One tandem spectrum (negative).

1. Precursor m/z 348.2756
59.0138:100[C2H3O2-]
Interpretation: Formula C18H39NO5 ([M-H]-), rings plus double bonds: 0. No structure assigned. Collision energy 27.5.

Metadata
Source given for the study: Nephrolepis auriculata
Mass spectrometer: Q Exactive
Study: Reference metabolome of Nephrolepis auriculata, several tissues, redundant spectra removed
